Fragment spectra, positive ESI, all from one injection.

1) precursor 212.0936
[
212.0926 <8> "C10H14NO4+ (precursor)"
166.0872 <57> "C9H12NO2+"
124.0406 <15> "C6H6NO2+"
115.0758 <8> "C6H11O2+"
110.0245 <100> "C5H4NO2+"
98.0245 <26> "C4H4NO2+"
91.0623 <10>
86.0969 <10>
73.0653 <6> "C4H9O+"
70.0658 <8> "C4H8N+"
69.0705 <80> "C5H9+"
]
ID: The ion is C10H14NO4+. Likely class: Carboxylic acids and derivatives. tR 164 s.

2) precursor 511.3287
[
511.3272 <53> "C24H43N6O6+ (precursor)"
261.2246 <4>
244.1671 <30> "C11H22N3O3+"
239.9760 <3>
226.1564 <5> "C11H20N3O2+"
169.0983 <24> "C8H13N2O2+"
147.1139 <11> "C6H15N2O2+"
141.1033 <27> "C7H13N2O+"
130.0875 <9> "C6H12NO2+"
129.1037 <15> "C6H13N2O+"
91.0687 <7>
84.0814 <16> "C5H10N+"
72.0814 <19> "C4H10N+"
70.0657 <100> "C4H8N+"
]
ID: The ion is C24H43N6O6+. tR 168 s.

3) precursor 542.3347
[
542.3335 <100> "C24H44N7O7+ (precursor)"
266.1152 <17> "C12H16N3O4+"
224.1049 <19> "C10H14N3O3+"
212.1049 <28> "C9H14N3O3+"
195.0779 <37> "C9H11N2O3+"
178.0990 <22> "C9H12N3O+"
169.0988 <16> "C8H13N2O2+"
147.1137 <16> "C6H15N2O2+"
129.1032 <16> "C6H13N2O+"
125.0720 <17> "C6H9N2O+"
110.0720 <13> "C5H8N3+"
86.0970 <17> "C5H12N+"
84.0814 <29> "C5H10N+"
70.0657 <87> "C4H8N+"
]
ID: Likely formula C24H43N7O7 ([M+H]+, ion C24H44N7O7+). tR 175 s.

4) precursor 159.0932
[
159.0930 <100> "C10H11N2+ (precursor)"
153.9571 <7>
146.9625 <11>
142.0663 <17> "C10H8N+"
135.9465 <10>
132.0819 <84> "C9H10N+"
130.0663 <21> "C9H8N+"
128.9518 <21>
117.0582 <10> "C8H7N+•"
115.0550 <7> "C9H7+"
107.9516 <5>
90.9484 <7>
72.9377 <10>
55.9351 <29>
]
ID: The ion is C10H11N2+. May be an in-source fragment. tR 177 s.

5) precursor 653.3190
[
653.3182 <100> "C29H45N6O11+ (precursor)"
279.0995 <14> "C13H15N2O5+"
258.1465 <13> "C11H20N3O4+"
251.1043 <11> "C12H15N2O4+"
187.1088 <8> "C8H15N2O3+"
147.1139 <12> "C6H15N2O2+"
136.0768 <66> "C8H10NO+"
130.0874 <14> "C6H12NO2+"
129.1032 <26> "C6H13N2O+"
84.0815 <41> "C5H10N+"
84.0451 <8> "C4H6NO+"
72.0814 <54> "C4H10N+"
70.0657 <8> "C4H8N+"
55.0550 <8> "C4H7+"
]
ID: Likely formula C29H44N6O11 ([M+H]+, ion C29H45N6O11+). tR 179 s.
Ranked candidates for C29H44N6O11 [M+H]+: CC(C)C(NC(=O)C(CC(=O)O)NC(=O)C(N)Cc1ccc(O)cc1)C(=O)NC(CCC(=O)O)C(=O)NC(CCCCN)C(=O)O (in silico), p=13% | something else, p=87%

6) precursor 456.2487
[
456.2503 <7> "C20H34N5O7+ (precursor)"
351.2048 <11> "C17H27N4O4+"
323.2093 <8>
302.1727 <5> "C13H24N3O5+"
252.1360 <11> "C12H18N3O3+"
244.1674 <11> "C11H22N3O3+"
169.1346 <5> "C9H17N2O+"
155.0827 <34> "C7H11N2O2+"
129.1033 <4> "C6H13N2O+"
127.0876 <45> "C6H11N2O+"
86.0971 <6> "C5H12N+"
84.0815 <7> "C5H10N+"
72.0813 <9> "C4H10N+"
70.0657 <100> "C4H8N+"
]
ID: Likely formula C20H33N5O7 ([M+H]+, ion C20H34N5O7+). Likely class: Polypeptides. tR 184 s.
Ranked candidates for C20H33N5O7 [M+H]+: CC(C)C(NC(=O)C1CCCN1C(=O)C1CCCN1C(=O)CN)C(=O)NC(CO)C(=O)O (in silico), p=22% | something else, p=78%

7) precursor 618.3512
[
618.3502 <100> "C26H48N7O10+ (precursor)"
260.1990 <11> "C12H26N3O3+"
260.0895 <23> "C9H14N3O6+"
203.0680 <26> "C7H11N2O5+"
175.0724 <11> "C6H11N2O4+"
157.0623 <15> "C6H9N2O3+"
147.1139 <16> "C6H15N2O2+"
129.1032 <32> "C6H13N2O+"
86.0971 <30> "C5H12N+"
84.0815 <42> "C5H10N+"
84.0450 <11> "C4H6NO+"
72.0813 <40> "C4H10N+"
70.0657 <31> "C4H8N+"
60.0452 <11> "C2H6NO+"
]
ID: Likely formula C26H47N7O10 ([M+H]+, ion C26H48N7O10+). tR 187 s.

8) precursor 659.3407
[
544.2752 <17> "C22H38N7O9+"
526.2631 <8>
508.2557 <6>
473.2382 <7> "C19H33N6O8+"
285.1586 <6>
129.1032 <15> "C6H13N2O+"
127.0874 <4> "C6H11N2O+"
126.0924 <80> "C7H12NO+"
116.0716 <10> "C5H10NO2+"
110.0720 <4> "C5H8N3+"
86.0969 <7> "C5H12N+"
84.0815 <100> "C5H10N+"
84.0449 <4> "C4H6NO+"
70.0657 <41> "C4H8N+"
]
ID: Likely formula C27H46N8O11 ([M+H]+, ion C27H47N8O11+). tR 188 s.

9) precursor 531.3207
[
531.3165 <92> "C23H43N6O8+ (precursor)"
514.2733 <12>
513.2702 <14>
272.1266 <11> "C11H18N3O5+"
260.1985 <9> "C12H26N3O3+"
147.1138 <19> "C6H15N2O2+"
130.0871 <12> "C6H12NO2+"
129.1033 <28> "C6H13N2O+"
113.0718 <8> "C5H9N2O+"
86.0971 <54> "C5H12N+"
84.0814 <41> "C5H10N+"
72.0814 <100> "C4H10N+"
70.0657 <76> "C4H8N+"
55.0550 <10> "C4H7+"
]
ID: Likely formula C23H42N6O8 ([M+H]+, ion C23H43N6O8+). tR 189 s.

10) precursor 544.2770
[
544.2696 <10>
430.2326 <8> "C18H32N5O7+"
427.1949 <8>
224.1046 <5> "C10H14N3O3+"
155.0829 <9> "C7H11N2O2+"
131.0824 <5> "C5H11N2O2+"
129.1033 <10> "C6H13N2O+"
127.0875 <9> "C6H11N2O+"
115.0874 <6> "C5H11N2O+"
110.0723 <6> "C5H8N3+"
86.0970 <7> "C5H12N+"
84.0814 <12> "C5H10N+"
72.0813 <8> "C4H10N+"
70.0657 <100> "C4H8N+"
]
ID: Likely formula C22H37N7O9 ([M+H]+, ion C22H38N7O9+). tR 194 s.

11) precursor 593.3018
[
593.3002 <68> "C24H45N6O9S+ (precursor)"
316.1520 <5> "C13H22N3O6+"
278.1557 <10>
175.0727 <5> "C6H11N2O4+"
147.1140 <11> "C6H15N2O2+"
130.0874 <9> "C6H12NO2+"
130.0512 <4> "C5H8NO3+"
129.1032 <14> "C6H13N2O+"
104.0536 <10> "C4H10NS+"
86.0971 <100> "C5H12N+"
84.0814 <26> "C5H10N+"
70.0658 <9> "C4H8N+"
69.0704 <6> "C5H9+"
56.0502 <8> "C3H6N+"
]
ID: The ion is C24H45N6O9S+. Likely class: Polypeptides. tR 194 s.

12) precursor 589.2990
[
303.1682 <25> "C12H23N4O5+"
287.1371 <19> "C11H19N4O5+"
269.1275 <15>
240.1361 <15> "C11H18N3O3+"
226.1201 <15> "C10H16N3O3+"
127.0514 <14> "C5H7N2O2+"
115.0875 <46> "C5H11N2O+"
114.0558 <20> "C5H8NO2+"
113.0719 <35> "C5H9N2O+"
102.0558 <25> "C4H8NO2+"
87.0559 <22> "C3H7N2O+"
86.0971 <49> "C5H12N+"
84.0450 <35> "C4H6NO+"
70.0657 <100> "C4H8N+"
]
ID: Likely formula C23H40N8O10 ([M+H]+, ion C23H41N8O10+). tR 195 s.

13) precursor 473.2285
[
245.1149 <73> "C10H17N2O5+"
201.1251 <10> "C9H17N2O3+"
156.1034 <4>
86.0971 <13> "C5H12N+"
84.0816 <4> "C5H10N+"
84.0450 <4> "C4H6NO+"
72.0814 <4>
70.0657 <100> "C4H8N+"
]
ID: The ion is C20H33N4O9+. tR 203 s.

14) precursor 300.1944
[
300.1937 <14> "C14H26N3O4+ (precursor)"
229.1562 <38> "C11H21N2O3+"
183.0778 <4>
169.0984 <17> "C8H13N2O2+"
155.0827 <13>
141.1033 <17> "C7H13N2O+"
118.0872 <32> "C5H12NO2+"
86.0970 <4> "C5H12N+"
84.0451 <12> "C4H6NO+"
72.0813 <52> "C4H10N+"
70.0657 <100> "C4H8N+"
55.0549 <3>
]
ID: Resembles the [M+H]+ spectrum of diprotin A (CCC(C)C(N)C(=O)N1CCCC1C(=O)NC(C(=O)O)C(C)CC, m/z 342.2387); the precursor differs by -C3H6. Ion C14H26N3O4+, neutral C14H25N3O4. The link is tentative. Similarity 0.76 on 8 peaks. tR 203 s.

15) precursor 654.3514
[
654.3505 <90> "C29H48N7O10+ (precursor)"
440.2168 <53> "C19H30N5O7+"
422.2061 <14>
286.1773 <6>
215.1406 <27> "C10H19N2O3+"
182.1308 <6> "C9H16N3O+"
165.1036 <8> "C9H13N2O+"
155.1196 <6> "C8H15N2O+"
139.0879 <8> "C7H11N2O+"
129.1033 <86> "C6H13N2O+"
102.0560 <7> "C4H8NO2+"
84.0814 <100> "C5H10N+"
84.0450 <28> "C4H6NO+"
70.0657 <82> "C4H8N+"
]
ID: Likely formula C29H47N7O10 ([M+H]+, ion C29H48N7O10+). tR 208 s.
Ranked candidates for C29H47N7O10 [M+H]+: CC(NC(=O)C(CCCCN)NC(=O)C(CCC(=O)O)NC(=O)C1CCC(=O)N1)C(=O)N1CCCC1C(=O)NC(C(=O)O)C(C)C (in silico), p=19% | something else, p=81%

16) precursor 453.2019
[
336.1204 <14> "C15H18N3O6+"
233.1150 <28> "C9H17N2O5+"
221.0941 <11> "C11H13N2O3+"
193.0988 <42> "C10H13N2O2+"
187.1087 <9> "C8H15N2O3+"
156.0782 <12> "C6H10N3O2+"
136.0768 <100> "C8H10NO+"
120.0818 <23> "C8H10N+"
110.0722 <22> "C5H8N3+"
86.0971 <11> "C5H12N+"
84.0816 <9> "C5H10N+"
74.0606 <29> "C3H8NO+"
72.0813 <16> "C4H10N+"
70.0656 <16> "C4H8N+"
]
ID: Likely formula C20H28N4O8 ([M+H]+, ion C20H29N4O8+). tR 209 s.
Ranked candidates for C20H28N4O8 [M+H]+: CC(C)C(NC(=O)C(CC(=O)O)NC(=O)C(Cc1ccc(O)cc1)NC(=O)CN)C(=O)O (in silico), p=15% | something else, p=85%

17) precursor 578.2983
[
578.2968 <28> "C26H40N7O8+ (precursor)"
350.1480 <6> "C15H20N5O5+"
326.2097 <67> "C16H28N3O4+"
253.0949 <16> "C10H13N4O4+"
236.0681 <5> "C10H10N3O4+"
235.0837 <4>
229.1564 <45> "C11H21N2O3+"
225.1006 <6> "C9H13N4O3+"
136.0877 <6> "C7H10N3+"
126.0555 <4> "C6H8NO2+"
110.0722 <25> "C5H8N3+"
98.0610 <5> "C5H8NO+"
86.0971 <5> "C5H12N+"
70.0657 <100> "C4H8N+"
]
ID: Likely formula C26H39N7O8 ([M+H]+, ion C26H40N7O8+). Likely class: Polypeptides. tR 210 s.
Ranked candidates for C26H39N7O8 [M+H]+: CC(C)CC(NC(=O)C1CCCN1C(=O)C1CCCN1C(=O)C(Cc1cnc[nH]1)NC(=O)C(N)CC(=O)O)C(=O)O (in silico), p=6% | CCC(C)C(NC(=O)C1CCCN1C(=O)C1CCCN1C(=O)C(Cc1cnc[nH]1)NC(=O)C(N)CC(=O)O)C(=O)O (in silico), p=5% | something else, p=89%

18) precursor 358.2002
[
340.1892 <6> "C16H26N3O5+"
229.1558 <3>
209.0936 <22> "C10H13N2O3+"
187.1095 <6> "C8H15N2O3+"
181.0986 <27> "C9H13N2O2+"
132.1030 <32> "C6H14NO2+"
86.0970 <28> "C5H12N+"
84.0450 <20> "C4H6NO+"
70.0657 <100> "C4H8N+"
]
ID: Likely formula C16H27N3O6 ([M+H]+, ion C16H28N3O6+). tR 210 s.
Ranked candidates for C16H27N3O6 [M+H]+: Pro-Glu-Ile, CCC(C)C(NC(=O)C(CCC(=O)O)NC(=O)C1CCCN1)C(=O)O, p=12% | Glu-Ile-Pro, CCC(C)C(NC(=O)C(N)CCC(=O)O)C(=O)N1CCCC1C(=O)O, p=3% | something else, p=85%

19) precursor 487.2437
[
259.0940 <3>
231.0989 <3>
229.1563 <77> "C11H21N2O3+"
129.1032 <7> "C6H13N2O+"
102.0556 <11> "C4H8NO2+"
86.0970 <10> "C5H12N+"
84.0814 <13> "C5H10N+"
84.0450 <21> "C4H6NO+"
72.0814 <4>
70.0657 <100> "C4H8N+"
]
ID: The ion is C21H35N4O9+. tR 216 s.

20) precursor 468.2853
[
468.2847 <70> "C22H38N5O6+ (precursor)"
244.1674 <22> "C11H22N3O3+"
226.1566 <5> "C11H20N3O2+"
197.1288 <5>
147.1138 <14> "C6H15N2O2+"
130.0874 <10> "C6H12NO2+"
129.1032 <20> "C6H13N2O+"
101.1079 <4> "C5H13N2+"
86.0970 <24> "C5H12N+"
84.0814 <31> "C5H10N+"
84.0450 <11> "C4H6NO+"
70.0657 <100> "C4H8N+"
]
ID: The ion is C22H38N5O6+. Likely class: Polypeptides. tR 217 s.

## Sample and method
Source: Homo sapiens
Instrument: Q Exactive
Run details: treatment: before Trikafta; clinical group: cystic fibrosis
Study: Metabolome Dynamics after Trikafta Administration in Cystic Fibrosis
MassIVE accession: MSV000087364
